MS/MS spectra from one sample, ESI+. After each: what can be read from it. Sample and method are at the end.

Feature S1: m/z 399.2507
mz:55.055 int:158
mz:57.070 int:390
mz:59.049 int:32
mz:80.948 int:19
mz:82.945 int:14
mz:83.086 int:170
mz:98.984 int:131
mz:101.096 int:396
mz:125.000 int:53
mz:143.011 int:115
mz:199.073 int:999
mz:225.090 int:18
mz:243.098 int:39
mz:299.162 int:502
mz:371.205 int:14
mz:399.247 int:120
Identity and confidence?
[M+H]+ of C18H39O7P: Tri(butoxyethyl)phosphate, CCCCOCCOP(=O)(OCCOCCCC)OCCOCCCC. Retention 883 s. CE 32.
Chance of each structure for C18H39O7P [M+H]+: Tri(butoxyethyl)phosphate, CCCCOCCOP(=O)(OCCOCCCC)OCCOCCCC: 97%; not listed: 3%
Annotated peaks: 55.055 C4H7+; 57.070 C4H9+ (*CCCC); 83.086 C6H11+; 98.984 H4O4P+; 101.096 C6H13O+ (*CCOCCCC); 125.000 C2H6O4P+; 143.011 C2H8O5P+; 199.073 C6H16O5P+; 299.162 C12H28O6P+ (*OP(=O)(OCCOCCCC)OCCOCCCC); 399.247 precursor

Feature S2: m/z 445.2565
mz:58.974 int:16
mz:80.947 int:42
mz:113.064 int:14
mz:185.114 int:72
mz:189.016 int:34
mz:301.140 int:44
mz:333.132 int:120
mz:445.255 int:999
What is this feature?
Likely formula C24H38O6 ([M+Na]+, ion C24H38NaO6+). Retention 884 s. CE 32.
Annotated peaks: 185.114 C8H18NaO3+; 189.016 C8H6NaO4+; 301.140 C16H22NaO4+; 333.132 C16H22NaO6+; 445.255 precursor

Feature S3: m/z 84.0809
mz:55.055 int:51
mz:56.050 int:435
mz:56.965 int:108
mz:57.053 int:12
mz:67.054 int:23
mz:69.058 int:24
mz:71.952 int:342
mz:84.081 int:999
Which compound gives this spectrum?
Composition C5H10N+; not identified further. Retention 886 s. CE 32.
Chance of each structure: Prolinol, OCC1CCCN1 as [M+H-H2O]+: 18%; piperidin-3-ol, OC1CCCNC1 as [M+H-H2O]+: 10%; Tetrahydropyridine, C1=CNCCC1 as [M+H]+: 5%; not listed: 67%
Annotated peaks: 55.055 C4H7+ (CH3N lost); 56.050 C3H6N+ (C2H4 lost); 67.054 C5H7+ (NH3 lost); 84.081 precursor

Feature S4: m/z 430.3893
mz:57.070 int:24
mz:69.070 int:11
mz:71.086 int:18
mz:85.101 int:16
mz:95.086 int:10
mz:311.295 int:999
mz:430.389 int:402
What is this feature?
Composition C25H52NO4+; not identified further. Class: Fatty Acyls. Retention 888 s. CE 32.
Annotated peaks: 311.295 C20H39O2+; 430.389 precursor

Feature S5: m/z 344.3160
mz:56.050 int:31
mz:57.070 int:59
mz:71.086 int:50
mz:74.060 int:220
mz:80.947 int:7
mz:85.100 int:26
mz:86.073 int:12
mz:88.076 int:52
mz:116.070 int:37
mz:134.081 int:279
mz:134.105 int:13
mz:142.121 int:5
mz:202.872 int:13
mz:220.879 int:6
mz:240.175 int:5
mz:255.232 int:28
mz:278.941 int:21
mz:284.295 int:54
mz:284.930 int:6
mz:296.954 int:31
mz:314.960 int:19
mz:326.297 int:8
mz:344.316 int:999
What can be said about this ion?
Composition C20H42NO3+; not identified further. Retention 892 s. CE 32.
Annotated peaks: 56.050 C3H6N+; 57.070 C4H9+; 71.086 C5H11+; 74.060 C3H8NO+; 85.100 C6H13+; 88.076 C4H10NO+; 116.070 C5H10NO2+; 134.081 C5H12NO3+; 255.232 C16H31O2+ (C4H11NO lost); 284.295 C18H38NO+ (C2H4O2 lost); 344.316 precursor

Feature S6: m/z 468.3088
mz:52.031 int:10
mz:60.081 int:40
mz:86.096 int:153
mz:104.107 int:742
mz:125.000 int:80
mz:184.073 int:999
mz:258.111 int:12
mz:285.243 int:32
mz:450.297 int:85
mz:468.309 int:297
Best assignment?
lysophosphatidylcholine; LPC 14:0; C22H46NO7P; [M+H]+. Retention 893 s. CE 32.
Annotated peaks: 86.096 C5H12N+; 104.107 C5H14NO+; 125.000 C2H6O4P+; 184.073 C5H15NO4P+; 450.297 C22H45NO6P+ (H2O lost); 468.309 precursor

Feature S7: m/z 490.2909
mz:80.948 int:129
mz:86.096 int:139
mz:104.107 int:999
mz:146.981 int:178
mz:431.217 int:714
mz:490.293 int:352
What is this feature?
[M+Na]+ of LPC 14:0, C22H46NO7P. Retention 895 s. CE 32.
Annotated peaks: 86.096 C5H12N+; 104.107 C5H14NO+; 146.981 C2H5NaO4P+; 431.217 C19H37NaO7P+ (C3H9N lost); 490.293 precursor

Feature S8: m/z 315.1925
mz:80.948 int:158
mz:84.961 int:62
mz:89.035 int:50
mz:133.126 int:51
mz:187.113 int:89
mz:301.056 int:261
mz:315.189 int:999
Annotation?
Unassigned. Retention 902 s. CE 32.

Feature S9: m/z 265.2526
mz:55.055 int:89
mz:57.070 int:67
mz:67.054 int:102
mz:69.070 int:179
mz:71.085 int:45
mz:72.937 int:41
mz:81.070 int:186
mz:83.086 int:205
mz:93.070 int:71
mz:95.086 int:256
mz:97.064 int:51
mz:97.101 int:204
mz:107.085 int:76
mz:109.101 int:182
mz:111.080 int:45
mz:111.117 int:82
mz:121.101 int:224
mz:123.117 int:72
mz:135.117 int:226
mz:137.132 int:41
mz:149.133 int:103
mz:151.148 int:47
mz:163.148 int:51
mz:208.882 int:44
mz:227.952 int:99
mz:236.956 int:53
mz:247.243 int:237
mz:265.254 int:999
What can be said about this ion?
Composition C18H33O+; not identified further. Retention 903 s. CE 32.
Annotated peaks: 55.055 C4H7+; 57.070 C4H9+; 67.054 C5H7+; 69.070 C5H9+; 71.085 C5H11+; 81.070 C6H9+; 83.086 C6H11+; 93.070 C7H9+; 95.086 C7H11+; 97.064 C6H9O+; 97.101 C7H13+; 107.085 C8H11+; 109.101 C8H13+; 111.080 C7H11O+; 111.117 C8H15+; 121.101 C9H13+; 123.117 C9H15+; 135.117 C10H15+; 137.132 C10H17+; 149.133 C11H17+; 151.148 C11H19+; 163.148 C12H19+; 247.243 C18H31+ (H2O lost); 265.254 precursor

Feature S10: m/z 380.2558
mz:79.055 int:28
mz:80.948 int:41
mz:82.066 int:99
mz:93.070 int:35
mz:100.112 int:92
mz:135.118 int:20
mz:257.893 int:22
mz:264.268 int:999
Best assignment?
SPBP 18:1;O2, C18H38NO5P, [M+H]+ (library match). Retention 905 s. CE 32.
Annotated peaks: 79.055 C6H7+; 82.066 C5H8N+; 93.070 C7H9+

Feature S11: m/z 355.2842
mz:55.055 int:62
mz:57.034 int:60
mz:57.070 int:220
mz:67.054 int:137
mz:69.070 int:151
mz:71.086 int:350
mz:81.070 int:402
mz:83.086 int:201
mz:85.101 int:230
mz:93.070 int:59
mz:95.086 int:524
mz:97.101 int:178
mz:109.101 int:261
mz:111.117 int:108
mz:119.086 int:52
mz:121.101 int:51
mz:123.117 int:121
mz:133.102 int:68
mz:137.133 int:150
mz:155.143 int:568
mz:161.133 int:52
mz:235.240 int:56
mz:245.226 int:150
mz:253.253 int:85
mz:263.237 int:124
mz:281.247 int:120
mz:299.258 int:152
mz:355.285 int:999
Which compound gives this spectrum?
Composition C21H39O4+; not identified further. Retention 906 s. CE 32.
Annotated peaks: 55.055 C4H7+; 57.034 C3H5O+; 57.070 C4H9+; 67.054 C5H7+; 69.070 C5H9+; 71.086 C5H11+; 81.070 C6H9+; 83.086 C6H11+; 85.101 C6H13+; 93.070 C7H9+; 95.086 C7H11+; 97.101 C7H13+; 109.101 C8H13+; 111.117 C8H15+; 119.086 C9H11+; 121.101 C9H13+; 123.117 C9H15+; 133.102 C10H13+; 137.133 C10H17+; 155.143 C10H19O+; 161.133 C12H17+; 245.226 C18H29+; 253.253 C17H33O+; 263.237 C18H31O+ (C3H8O3 lost); 281.247 C18H33O2+ (C3H6O2 lost); 299.258 C18H35O3+ (C3H4O lost); 355.285 precursor

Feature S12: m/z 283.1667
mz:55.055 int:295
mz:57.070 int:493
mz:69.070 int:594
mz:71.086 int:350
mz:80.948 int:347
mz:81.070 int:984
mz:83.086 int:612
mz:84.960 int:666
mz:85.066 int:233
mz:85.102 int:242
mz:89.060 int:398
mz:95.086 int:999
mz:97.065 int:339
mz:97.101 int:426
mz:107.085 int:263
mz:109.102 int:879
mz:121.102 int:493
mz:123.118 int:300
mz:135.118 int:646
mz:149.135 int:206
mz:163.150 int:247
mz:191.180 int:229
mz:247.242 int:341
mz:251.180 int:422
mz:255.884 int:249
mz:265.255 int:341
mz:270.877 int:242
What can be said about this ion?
Composition C17H24NaO2+; not identified further. Another ion of the same compound would help confirm this. Retention 906 s. CE 32.
Annotated peaks: 55.055 C4H7+; 57.070 C4H9+; 69.070 C5H9+; 71.086 C5H11+; 81.070 C6H9+; 83.086 C6H11+; 85.066 C5H9O+; 85.102 C6H13+; 95.086 C7H11+; 97.065 C6H9O+; 97.101 C7H13+; 107.085 C8H11+; 109.102 C8H13+; 121.102 C9H13+; 135.118 C10H15+; 191.180 C14H23+ (C3HNaO2 lost)

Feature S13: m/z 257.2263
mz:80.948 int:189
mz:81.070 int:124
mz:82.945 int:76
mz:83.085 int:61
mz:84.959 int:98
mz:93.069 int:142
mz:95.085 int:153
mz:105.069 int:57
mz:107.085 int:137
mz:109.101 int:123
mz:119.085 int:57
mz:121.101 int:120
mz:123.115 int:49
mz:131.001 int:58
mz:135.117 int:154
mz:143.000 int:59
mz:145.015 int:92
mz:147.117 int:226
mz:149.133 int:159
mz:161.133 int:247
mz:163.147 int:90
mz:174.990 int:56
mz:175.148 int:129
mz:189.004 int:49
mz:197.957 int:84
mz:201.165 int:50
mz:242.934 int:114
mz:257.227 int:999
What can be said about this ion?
Composition C19H29+; not identified further. Retention 909 s. CE 32.
Chance of each structure: Androstane-3,17-diol, CC12CCC3C(CCC4CC(O)CCC43C)C1CCC2O as [M+H-2H2O]+: 8%; CC12CCCC1C1CC=C3CC(O)CCC3(C)C1CC2 as [M+H-H2O]+: 8%; CC12CCCC=C1CCC1C2CCC2(C)C(O)CCC12 as [M+H-H2O]+: 8%; not listed: 76%
Annotated peaks: 81.070 C6H9+; 83.085 C6H11+; 93.069 C7H9+; 95.085 C7H11+; 105.069 C8H9+; 107.085 C8H11+; 109.101 C8H13+; 119.085 C9H11+; 121.101 C9H13+; 135.117 C10H15+; 147.117 C11H15+; 149.133 C11H17+; 161.133 C12H17+ (C7H12 lost); 163.147 C12H19+ (C7H10 lost); 175.148 C13H19+ (C6H10 lost); 257.227 precursor

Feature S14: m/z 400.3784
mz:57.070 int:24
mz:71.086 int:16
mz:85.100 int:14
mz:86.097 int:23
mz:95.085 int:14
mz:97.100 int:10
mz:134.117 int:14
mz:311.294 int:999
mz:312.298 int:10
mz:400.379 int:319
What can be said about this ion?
Likely formula C24H50NO3 ([M]+, ion C24H50NO3+). Retention 911 s. CE 32.
Chance of each structure for C24H50NO3 [M]+: 2-hydroxyethyl-dimethyl-(2-octadecanoyloxyethyl)azanium, CCCCCCCCCCCCCCCCCC(=O)OCC[N+](C)(C)CCO: 49%; not listed: 51%
Annotated peaks: 311.294 C20H39O2+ (C4H11NO lost); 400.379 precursor

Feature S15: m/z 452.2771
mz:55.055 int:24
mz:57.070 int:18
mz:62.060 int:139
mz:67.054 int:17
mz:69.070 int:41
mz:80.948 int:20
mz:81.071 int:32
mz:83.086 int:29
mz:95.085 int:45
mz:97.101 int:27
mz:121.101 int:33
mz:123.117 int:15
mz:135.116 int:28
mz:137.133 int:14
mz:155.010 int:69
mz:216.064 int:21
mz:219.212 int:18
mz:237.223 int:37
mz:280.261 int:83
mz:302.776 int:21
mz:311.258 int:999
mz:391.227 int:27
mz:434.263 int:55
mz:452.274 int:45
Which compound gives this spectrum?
Level 3: LPE 16:1 | C21H42NO7P | [M+H]+. Retention 911 s. CE 32.
Annotated peaks: 62.060 C2H8NO+; 69.070 C5H9+; 95.085 C7H11+; 155.010 C3H8O5P+; 311.258 C19H35O3+; 452.274 precursor

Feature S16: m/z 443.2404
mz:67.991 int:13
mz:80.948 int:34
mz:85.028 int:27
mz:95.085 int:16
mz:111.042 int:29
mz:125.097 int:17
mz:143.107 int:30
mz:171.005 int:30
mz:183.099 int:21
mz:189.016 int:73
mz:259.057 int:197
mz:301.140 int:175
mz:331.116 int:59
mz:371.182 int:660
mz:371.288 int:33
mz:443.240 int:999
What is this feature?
Likely formula C24H36O6 ([M+Na]+, ion C24H36NaO6+). Retention 911 s. CE 32.
Annotated peaks: 85.028 C4H5O2+; 111.042 C4H8NaO2+; 143.107 C8H15O2+; 189.016 C8H6NaO4+; 259.057 C12H12NaO5+; 301.140 C16H22NaO4+; 331.116 C16H20NaO6+; 371.182 C20H28NaO5+ (C4H8O lost); 443.240 precursor

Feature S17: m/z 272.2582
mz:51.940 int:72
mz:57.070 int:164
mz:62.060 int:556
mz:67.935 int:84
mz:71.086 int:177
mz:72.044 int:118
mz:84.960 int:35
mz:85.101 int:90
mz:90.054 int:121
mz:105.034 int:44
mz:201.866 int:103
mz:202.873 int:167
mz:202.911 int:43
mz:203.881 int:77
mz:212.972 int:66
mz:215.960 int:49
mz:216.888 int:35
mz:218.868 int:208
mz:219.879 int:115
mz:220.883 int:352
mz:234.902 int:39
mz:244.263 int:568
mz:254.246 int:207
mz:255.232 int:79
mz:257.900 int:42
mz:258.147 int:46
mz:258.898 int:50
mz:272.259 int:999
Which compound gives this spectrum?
Composition C16H34NO2+; not identified further. Retention 911 s. CE 32.
Annotated peaks: 57.070 C4H9+; 62.060 C2H8NO+; 71.086 C5H11+; 72.044 C3H6NO+; 85.101 C6H13+; 90.054 C3H8NO2+; 244.263 C15H34NO+ (CO lost); 255.232 C16H31O2+ (NH3 lost); 272.259 precursor

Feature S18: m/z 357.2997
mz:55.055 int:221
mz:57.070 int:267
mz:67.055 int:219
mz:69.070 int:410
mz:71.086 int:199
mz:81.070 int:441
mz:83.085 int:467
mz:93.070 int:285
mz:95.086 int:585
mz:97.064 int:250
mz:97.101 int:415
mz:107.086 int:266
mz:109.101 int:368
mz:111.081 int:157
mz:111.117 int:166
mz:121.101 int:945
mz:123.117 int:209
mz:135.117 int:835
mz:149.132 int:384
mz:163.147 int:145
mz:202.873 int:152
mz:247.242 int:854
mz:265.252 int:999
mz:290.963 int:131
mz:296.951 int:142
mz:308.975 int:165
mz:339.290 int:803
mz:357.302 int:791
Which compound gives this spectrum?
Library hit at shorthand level: MG 18:1 | C21H40O4 | [M+H]+. Retention 912 s. CE 32.
Annotated peaks: 55.055 C4H7+; 57.070 C4H9+; 67.055 C5H7+; 69.070 C5H9+; 71.086 C5H11+; 81.070 C6H9+; 83.085 C6H11+; 93.070 C7H9+; 95.086 C7H11+; 97.064 C6H9O+; 97.101 C7H13+; 107.086 C8H11+; 109.101 C8H13+; 111.081 C7H11O+; 111.117 C8H15+; 121.101 C9H13+; 123.117 C9H15+; 135.117 C10H15+; 149.132 C11H17+; 163.147 C12H19+; 247.242 C18H31+; 265.252 C18H33O+ (C3H8O3 lost); 339.290 C21H39O3+ (H2O lost); 357.302 precursor

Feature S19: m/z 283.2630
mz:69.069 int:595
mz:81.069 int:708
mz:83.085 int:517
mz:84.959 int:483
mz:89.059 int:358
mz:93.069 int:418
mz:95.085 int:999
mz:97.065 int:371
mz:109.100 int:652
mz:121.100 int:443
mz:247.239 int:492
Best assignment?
Composition C18H35O2+; not identified further. Possibly formed in the source. Retention 917 s. CE 32.
Annotated peaks: 69.069 C5H9+; 83.085 C6H11+; 95.085 C7H11+; 97.065 C6H9O+; 109.100 C8H13+; 121.100 C9H13+

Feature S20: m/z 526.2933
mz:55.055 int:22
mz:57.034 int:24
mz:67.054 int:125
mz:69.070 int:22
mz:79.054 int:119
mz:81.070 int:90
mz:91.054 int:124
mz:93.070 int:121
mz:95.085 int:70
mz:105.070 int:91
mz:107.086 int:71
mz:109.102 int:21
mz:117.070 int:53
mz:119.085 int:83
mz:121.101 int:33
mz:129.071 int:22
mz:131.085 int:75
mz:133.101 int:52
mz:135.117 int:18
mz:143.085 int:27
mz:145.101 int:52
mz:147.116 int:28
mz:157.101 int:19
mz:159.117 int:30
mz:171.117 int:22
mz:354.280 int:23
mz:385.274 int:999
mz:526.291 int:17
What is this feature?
[M+H]+ of LPE 22:6, C27H44NO7P (rule-based lipid annotation). Retention 920 s. CE 32.
Annotated peaks: 67.054 C5H7+; 79.054 C6H7+; 81.070 C6H9+; 91.054 C7H7+; 93.070 C7H9+; 95.085 C7H11+; 105.070 C8H9+; 107.086 C8H11+; 117.070 C9H9+; 119.085 C9H11+; 131.085 C10H11+; 133.101 C10H13+; 145.101 C11H13+; 385.274 C25H37O3+; 526.291 precursor

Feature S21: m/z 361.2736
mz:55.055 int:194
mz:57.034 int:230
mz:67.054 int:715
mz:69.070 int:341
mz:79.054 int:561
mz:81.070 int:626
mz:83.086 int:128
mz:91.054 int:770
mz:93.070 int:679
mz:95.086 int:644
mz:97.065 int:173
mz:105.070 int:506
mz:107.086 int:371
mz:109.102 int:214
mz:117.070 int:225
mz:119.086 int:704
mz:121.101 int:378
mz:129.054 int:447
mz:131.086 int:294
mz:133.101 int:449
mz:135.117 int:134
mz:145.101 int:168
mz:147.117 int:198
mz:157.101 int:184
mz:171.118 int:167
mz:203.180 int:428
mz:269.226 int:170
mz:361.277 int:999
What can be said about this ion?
*OCC1CO1 with * = one 20:4 acyl chain, C23H36O3, [M+H]+ (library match). Retention 920 s. CE 32.
Annotated peaks: 79.054 C6H7+; 81.070 C6H9+; 83.086 C6H11+; 91.054 C7H7+; 93.070 C7H9+; 95.086 C7H11+; 97.065 C6H9O+; 105.070 C8H9+; 107.086 C8H11+; 109.102 C8H13+; 117.070 C9H9+; 119.086 C9H11+; 121.101 C9H13+; 131.086 C10H11+; 133.101 C10H13+; 135.117 C10H15+; 145.101 C11H13+; 147.117 C11H15+; 157.101 C12H13+; 203.180 C15H23+; 361.277 precursor

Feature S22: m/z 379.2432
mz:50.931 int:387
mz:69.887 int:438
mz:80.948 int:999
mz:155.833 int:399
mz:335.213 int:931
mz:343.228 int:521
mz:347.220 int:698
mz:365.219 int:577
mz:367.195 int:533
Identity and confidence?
Not annotated. Retention 924 s. CE 32.

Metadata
Organism or sample type: Homo sapiens
Mass spectrometer: Thermo Q Exactive HF-X Orbitrap
Study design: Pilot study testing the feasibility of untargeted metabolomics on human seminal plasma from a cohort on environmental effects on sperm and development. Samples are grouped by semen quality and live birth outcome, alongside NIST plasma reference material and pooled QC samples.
Birth outcome: Not-live birth
Clinical group: low semen quality
Material: seminal plasma
Sample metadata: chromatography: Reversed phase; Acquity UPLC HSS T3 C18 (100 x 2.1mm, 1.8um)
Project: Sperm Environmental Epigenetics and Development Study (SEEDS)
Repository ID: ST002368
